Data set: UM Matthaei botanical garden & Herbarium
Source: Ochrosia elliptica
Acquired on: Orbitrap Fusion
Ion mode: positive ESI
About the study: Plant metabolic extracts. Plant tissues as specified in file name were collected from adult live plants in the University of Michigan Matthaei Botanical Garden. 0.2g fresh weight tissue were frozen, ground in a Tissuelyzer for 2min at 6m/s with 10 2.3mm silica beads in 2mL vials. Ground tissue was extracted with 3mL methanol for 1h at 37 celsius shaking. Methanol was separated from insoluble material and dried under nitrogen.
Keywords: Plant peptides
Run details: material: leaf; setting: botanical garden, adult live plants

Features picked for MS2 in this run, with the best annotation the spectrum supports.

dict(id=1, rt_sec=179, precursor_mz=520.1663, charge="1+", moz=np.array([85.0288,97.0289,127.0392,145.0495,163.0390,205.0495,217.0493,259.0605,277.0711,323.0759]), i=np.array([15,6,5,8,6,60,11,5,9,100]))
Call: Likely formula C21H26O14 ([M+NH4]+, ion C21H30NO14+).
Peak formulas, by exact mass: 85.0288 = C4H5O2+; 97.0289 = C5H5O2+; 127.0392 = C6H7O3+; 145.0495 = C6H9O4+; 163.0390 = C9H7O3+; 205.0495 = C11H9O4+; 217.0493 = C12H9O4+; 259.0605 = C14H11O5+; 277.0711 = C14H13O6+; 323.0759 = C15H15O8+

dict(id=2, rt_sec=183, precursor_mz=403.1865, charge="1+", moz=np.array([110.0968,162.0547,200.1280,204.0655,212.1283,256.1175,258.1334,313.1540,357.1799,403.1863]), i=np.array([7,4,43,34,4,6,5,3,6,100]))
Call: Likely formula C21H26N2O6 ([M+H]+, ion C21H27N2O6+). Likely class: Corynanthean-type alkaloids.
Peak formulas, by exact mass: 110.0968 = C7H12N+; 162.0547 = C9H8NO2+; 200.1280 = C10H18NO3+; 204.0655 = C11H10NO3+; 212.1283 = C11H18NO3+; 256.1175 = C12H18NO5+; 258.1334 = C12H20NO5+; 313.1540 = C18H21N2O3+ (C3H6O3 lost); 357.1799 = C20H25N2O4+ (CH2O2 lost); 403.1863 = precursor

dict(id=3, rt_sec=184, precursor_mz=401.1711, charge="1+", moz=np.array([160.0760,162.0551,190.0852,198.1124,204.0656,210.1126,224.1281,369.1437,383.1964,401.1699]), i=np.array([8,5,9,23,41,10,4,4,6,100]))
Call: Likely formula C21H24N2O6 ([M+H]+, ion C21H25N2O6+).
Peak formulas, by exact mass: 160.0760 = C10H10NO+; 162.0551 = C9H8NO2+; 198.1124 = C10H16NO3+; 204.0656 = C11H10NO3+; 210.1126 = C11H16NO3+; 224.1281 = C12H18NO3+; 369.1437 = C20H21N2O5+ (CH4O lost); 401.1699 = precursor

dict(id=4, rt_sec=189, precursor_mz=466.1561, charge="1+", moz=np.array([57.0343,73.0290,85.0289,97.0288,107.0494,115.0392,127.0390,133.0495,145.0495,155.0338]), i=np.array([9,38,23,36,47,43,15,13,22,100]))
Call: The ion is C18H28NO13+. Likely class: Organooxygen compounds.
Peak formulas, by exact mass: 57.0343 = C3H5O+; 73.0290 = C3H5O2+; 85.0289 = C4H5O2+; 97.0288 = C5H5O2+; 107.0494 = C7H7O+; 115.0392 = C5H7O3+; 127.0390 = C6H7O3+; 133.0495 = C5H9O4+; 145.0495 = C6H9O4+; 155.0338 = C7H7O4+

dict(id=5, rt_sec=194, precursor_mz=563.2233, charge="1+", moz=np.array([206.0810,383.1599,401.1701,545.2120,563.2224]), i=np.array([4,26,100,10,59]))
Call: Likely formula C27H34N2O11 ([M+H]+, ion C27H35N2O11+). Likely class: Indoles and derivatives.
Peak formulas, by exact mass: 206.0810 = C11H12NO3+; 383.1599 = C21H23N2O5+; 401.1701 = C21H25N2O6+; 545.2120 = C27H33N2O10+ (H2O lost); 563.2224 = precursor

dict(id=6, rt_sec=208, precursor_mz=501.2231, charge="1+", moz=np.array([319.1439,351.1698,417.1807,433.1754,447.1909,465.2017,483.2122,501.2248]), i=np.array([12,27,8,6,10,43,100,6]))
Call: Likely formula C26H32N2O8 ([M+H]+, ion C26H33N2O8+).
Peak formulas, by exact mass: 319.1439 = C20H19N2O2+; 351.1698 = C21H23N2O3+; 417.1807 = C25H25N2O4+ (CH8O4 lost); 433.1754 = C25H25N2O5+ (CH8O3 lost); 447.1909 = C26H27N2O5+ (3 H2O lost); 465.2017 = C26H29N2O6+ (2 H2O lost); 483.2122 = C26H31N2O7+ (H2O lost); 501.2248 = precursor

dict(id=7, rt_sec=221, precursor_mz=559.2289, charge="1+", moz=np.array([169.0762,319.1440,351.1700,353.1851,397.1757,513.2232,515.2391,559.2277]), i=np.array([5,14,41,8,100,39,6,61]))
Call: Likely formula C28H34N2O10 ([M+H]+, ion C28H35N2O10+).
Chance of each structure for C28H34N2O10 [M+H]+: COC(=O)C1=COC(C)C2CN3C(C(=O)O)Cc4c(n(C5OC(CO)C(O)C(O)C5O)c5ccccc45)C3CC12 (in silico) (0.11); something else (0.89)
Peak formulas, by exact mass: 169.0762 = C11H9N2+; 319.1440 = C20H19N2O2+; 351.1700 = C21H23N2O3+; 353.1851 = C21H25N2O3+; 397.1757 = C22H25N2O5+; 513.2232 = C27H33N2O8+ (CH2O2 lost); 515.2391 = C27H35N2O8+ (CO2 lost); 559.2277 = precursor

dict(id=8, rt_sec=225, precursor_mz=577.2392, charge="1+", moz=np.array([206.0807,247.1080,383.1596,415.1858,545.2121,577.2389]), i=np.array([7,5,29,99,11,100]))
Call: Likely formula C28H36N2O11 ([M+H]+, ion C28H37N2O11+). Likely class: Indoles and derivatives.
Peak formulas, by exact mass: 206.0807 = C11H12NO3+; 247.1080 = C13H15N2O3+; 383.1596 = C21H23N2O5+; 415.1858 = C22H27N2O6+; 545.2121 = C27H33N2O10+ (CH4O lost); 577.2389 = precursor

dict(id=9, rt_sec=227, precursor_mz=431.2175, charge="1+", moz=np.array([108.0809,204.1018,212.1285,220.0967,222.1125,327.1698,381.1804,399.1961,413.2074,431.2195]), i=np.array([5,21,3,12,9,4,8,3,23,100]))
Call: Likely formula C23H30N2O6 ([M+H]+, ion C23H31N2O6+).
Chance of each structure for C23H30N2O6 [M+H]+: COC(=O)C1C(O)OC(C)C2CN3CCC4C(=Nc5cc(OC)c(OC)cc54)C3CC21 (0.05); CCC1CC2CC3(C(=O)OC)C4=Nc5cc(OC)c(OC)cc5C4(O)CCN(C2O)C13 (0.03); COC(=O)C12CC3CC(C(C)O)C1N(CCC1(O)C2=Nc2cc(OC)c(OC)cc21)C3 (in silico) (0.03); something else (0.89)
Peak formulas, by exact mass: 108.0809 = C7H10N+; 204.1018 = C12H14NO2+; 212.1285 = C11H18NO3+; 220.0967 = C12H14NO3+; 222.1125 = C12H16NO3+; 327.1698 = C19H23N2O3+; 381.1804 = C22H25N2O4+ (CH6O2 lost); 413.2074 = C23H29N2O5+ (H2O lost); 431.2195 = precursor

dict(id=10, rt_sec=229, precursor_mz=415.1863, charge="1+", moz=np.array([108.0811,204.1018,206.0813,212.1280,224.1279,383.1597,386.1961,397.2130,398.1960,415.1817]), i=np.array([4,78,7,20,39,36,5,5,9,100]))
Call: Likely formula C22H26N2O6 ([M+H]+, ion C22H27N2O6+).
Peak formulas, by exact mass: 108.0811 = C7H10N+; 204.1018 = C12H14NO2+; 206.0813 = C11H12NO3+; 212.1280 = C11H18NO3+; 224.1279 = C12H18NO3+; 383.1597 = C21H23N2O5+ (CH4O lost)

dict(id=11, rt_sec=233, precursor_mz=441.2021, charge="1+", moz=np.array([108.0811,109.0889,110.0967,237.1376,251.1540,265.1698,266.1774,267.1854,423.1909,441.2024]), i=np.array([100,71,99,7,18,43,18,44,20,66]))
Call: Ion formula probably C24H29N2O6+.
Peak formulas, by exact mass: 108.0811 = C7H10N+; 110.0967 = C7H12N+; 251.1540 = C17H19N2+; 265.1698 = C18H21N2+; 266.1774 = C18H22N2+•; 267.1854 = C18H23N2+; 423.1909 = C24H27N2O5+ (H2O lost); 441.2024 = precursor

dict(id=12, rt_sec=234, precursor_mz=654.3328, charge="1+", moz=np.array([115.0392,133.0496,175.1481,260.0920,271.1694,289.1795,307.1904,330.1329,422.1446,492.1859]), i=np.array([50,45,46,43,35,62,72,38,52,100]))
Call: The ion is C29H52NO15+.
Peak formulas, by exact mass: 115.0392 = C5H7O3+; 133.0496 = C5H9O4+; 175.1481 = C13H19+; 260.0920 = C14H14NO4+; 271.1694 = C18H23O2+; 289.1795 = C18H25O3+; 307.1904 = C18H27O4+; 330.1329 = C18H20NO5+; 492.1859 = C21H32O13+•
